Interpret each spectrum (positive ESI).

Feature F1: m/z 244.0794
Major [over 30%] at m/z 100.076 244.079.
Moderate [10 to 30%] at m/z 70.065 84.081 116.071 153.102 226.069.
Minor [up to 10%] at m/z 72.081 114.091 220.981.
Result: C8H15NNaO6+; most likely C8H15NO6 as [M+Na]+. No structure assigned. Class: Organooxygen compounds. (p = 0.98). Retention 0.3 min.
Assigned peaks: m/z 244.079 C8H15NNaO6+ (precursor); m/z 226.069 C8H13NNaO5+ (H2O lost); m/z 116.071 C5H10NO2+ (C3H5NaO4 lost); m/z 114.091 C6H12NO+ (C2H3NaO5 lost); m/z 100.076 C5H10NO+ (C3H5NaO5 lost); m/z 84.081 C5H10N+ (C3H5NaO6 lost); m/z 72.081 C4H10N+ (C4H5NaO6 lost); m/z 70.065 C4H8N+ (C4H7NaO6 lost)
Chance of each structure for C8H15NO6 [M+Na]+: 0.18 N-acetylglucosamine, CC(=O)NC1C(O)OC(CO)C(O)C1O; 0.10 N-Acetyl-D-Mannosamine, CC(=O)NC(C=O)C(O)C(O)C(O)CO; 0.72 not listed

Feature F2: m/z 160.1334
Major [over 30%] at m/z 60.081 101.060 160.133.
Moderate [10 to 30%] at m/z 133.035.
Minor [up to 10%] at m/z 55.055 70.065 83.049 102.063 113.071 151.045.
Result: Ion formula C8H18NO2+; adduct and structure open. (p = 1.00). Retention 0.3 min.
Assigned peaks: m/z 160.133 C8H18NO2+ (precursor); m/z 101.060 C5H9O2+ (C3H9N lost); m/z 83.049 C5H7O+ (C3H11NO lost); m/z 70.065 C4H8N+ (C4H10O2 lost); m/z 60.081 C3H10N+ (C5H8O2 lost); m/z 55.055 C4H7+ (C4H11NO2 lost)

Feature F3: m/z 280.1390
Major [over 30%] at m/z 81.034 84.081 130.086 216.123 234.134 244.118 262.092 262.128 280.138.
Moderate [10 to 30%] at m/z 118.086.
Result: C11H22NO7+; most likely C11H21NO7 as [M+H]+. No structure assigned. Class: Carboxylic acids and derivatives. (p = 0.96). Retention 0.3 min.
Assigned peaks: m/z 280.138 C11H22NO7+ (precursor); m/z 262.128 C11H20NO6+ (H2O lost); m/z 244.118 C11H18NO5+ (2 H2O lost); m/z 234.134 C10H20NO5+ (CH2O2 lost); m/z 216.123 C10H18NO4+ (CH2O2 + H2O lost); m/z 130.086 C6H12NO2+ (C5H10O5 lost); m/z 118.086 C5H12NO2+ (C6H10O5 lost); m/z 84.081 C5H10N+ (C6H12O7 lost); m/z 81.034 C5H5O+ (C6H17NO6 lost)
Chance of each structure for C11H21NO7 [M+H]+: 0.14 CC(C)C(NCC(=O)C(O)C(O)C(O)CO)C(=O)O; 0.11 N-(1-Deoxy-1-fructosyl)valine, CC(C)C(NCC1(O)OC(CO)C(O)C1O)C(=O)O; 0.09 N-(1-deoxy-fructopyranos-1-yl)-valine betaine, CC(C)C(NCC1(O)OCC(O)C(O)C1O)C(=O)O; 0.66 not listed

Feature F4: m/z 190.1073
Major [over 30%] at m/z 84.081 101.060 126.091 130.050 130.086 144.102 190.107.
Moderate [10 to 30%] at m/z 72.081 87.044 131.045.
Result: Ion formula C8H16NO4+; adduct and structure open. Class: Carboxylic acids and derivatives. (p = 1.00). Retention 0.3 min.
Assigned peaks: m/z 190.107 C8H16NO4+ (precursor); m/z 144.102 C7H14NO2+ (CH2O2 lost); m/z 130.086 C6H12NO2+ (C2H4O2 lost); m/z 130.050 C5H8NO3+ (C3H8O lost); m/z 126.091 C7H12NO+ (CH2O2 + H2O lost); m/z 101.060 C5H9O2+ (C3H7NO2 lost); m/z 87.044 C4H7O2+ (C4H9NO2 lost); m/z 84.081 C5H10N+ (C3H6O4 lost); m/z 72.081 C4H10N+ (C4H6O4 lost)

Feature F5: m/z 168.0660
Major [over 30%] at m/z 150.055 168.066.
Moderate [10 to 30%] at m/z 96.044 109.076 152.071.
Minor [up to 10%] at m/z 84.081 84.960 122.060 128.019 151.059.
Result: Ion formula C8H10NO3+; adduct and structure open. (p = 0.99). Retention 0.3 min.
Assigned peaks: m/z 168.066 C8H10NO3+ (precursor); m/z 150.055 C8H8NO2+ (H2O lost); m/z 122.060 C7H8NO+ (CH2O2 lost); m/z 96.044 C5H6NO+ (C3H4O2 lost); m/z 84.081 C5H10N+ (C3O3 lost)

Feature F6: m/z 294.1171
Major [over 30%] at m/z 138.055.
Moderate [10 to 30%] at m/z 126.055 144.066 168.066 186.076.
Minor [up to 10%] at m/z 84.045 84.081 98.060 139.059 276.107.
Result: N-Acetylmuramic Acid, C11H19NO8, [M+H]+, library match (level 2). SMILES CC(O)=NC1C(O)OC(CO)C(O)C1OC(C)C(=O)O. Compound class: Organooxygen compounds. Retention 0.3 min.
Assigned peaks: m/z 276.107 C11H18NO7+ (H2O lost); m/z 186.076 C8H12NO4+ (C3H8O4 lost); m/z 168.066 C8H10NO3+ (C3H10O5 lost); m/z 144.066 C6H10NO3+ (C5H10O5 lost); m/z 138.055 C7H8NO2+ (C4H12O6 lost); m/z 126.055 C6H8NO2+ (C5H12O6 lost); m/z 98.060 C5H8NO+ (C6H12O7 lost); m/z 84.045 C4H6NO+

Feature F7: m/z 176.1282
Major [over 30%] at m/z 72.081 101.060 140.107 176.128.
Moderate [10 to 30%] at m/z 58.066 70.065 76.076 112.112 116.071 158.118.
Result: C8H18NO3+; most likely C8H17NO3 as [M+H]+. No structure assigned. (p = 0.98). Retention 0.4 min.
Assigned peaks: m/z 176.128 C8H18NO3+ (precursor); m/z 158.118 C8H16NO2+ (H2O lost); m/z 140.107 C8H14NO+ (2 H2O lost); m/z 116.071 C5H10NO2+ (C3H8O lost); m/z 112.112 C7H14N+ (CH2O2 + H2O lost); m/z 101.060 C5H9O2+ (C3H9NO lost); m/z 76.076 C3H10NO+ (C5H8O2 lost); m/z 72.081 C4H10N+ (C4H8O3 lost); m/z 70.065 C4H8N+ (C4H10O3 lost); m/z 58.066 C3H8N+ (C5H10O3 lost)
Chance of each structure for C8H17NO3 [M+H]+: 0.33 5-(2-hydroxypropylamino)pentanoic acid, CC(O)CNCCCCC(=O)O; 0.06 5-(1-hydroxypropan-2-ylamino)pentanoic acid, CC(CO)NCCCCC(=O)O; 0.61 not listed

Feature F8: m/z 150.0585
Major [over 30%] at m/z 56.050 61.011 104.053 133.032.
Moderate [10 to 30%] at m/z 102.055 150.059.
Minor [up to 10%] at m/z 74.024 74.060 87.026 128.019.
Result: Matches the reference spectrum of Methionine. Formula C5H11NO2S, ion [M+H]+, structure CSCCC(N)C(=O)O. Compound class: Carboxylic acids and derivatives. Retention 0.4 min.
Assigned peaks: m/z 150.059 C5H12NO2S+ (precursor); m/z 133.032 C5H9O2S+ (NH3 lost); m/z 104.053 C4H10NS+ (CH2O2 lost); m/z 102.055 C4H8NO2+ (CH4S lost); m/z 87.026 C4H7S+ (CH5NO2 lost); m/z 74.060 C3H8NO+ (C2H4OS lost); m/z 74.024 C2H4NO2+ (C3H8S lost); m/z 61.011 C2H5S+ (C3H7NO2 lost); m/z 56.050 C3H6N+ (C2H6O2S lost)

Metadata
Source: Mus musculus
Acquired on: Q Exactive
Preparation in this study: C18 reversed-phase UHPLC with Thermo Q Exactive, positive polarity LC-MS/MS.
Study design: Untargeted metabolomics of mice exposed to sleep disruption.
Strain: C57BL/6N
Treatment: sleep disruption (group not specified)
Method: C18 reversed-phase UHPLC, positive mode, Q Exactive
Data set: ONR MouseStudy
Repository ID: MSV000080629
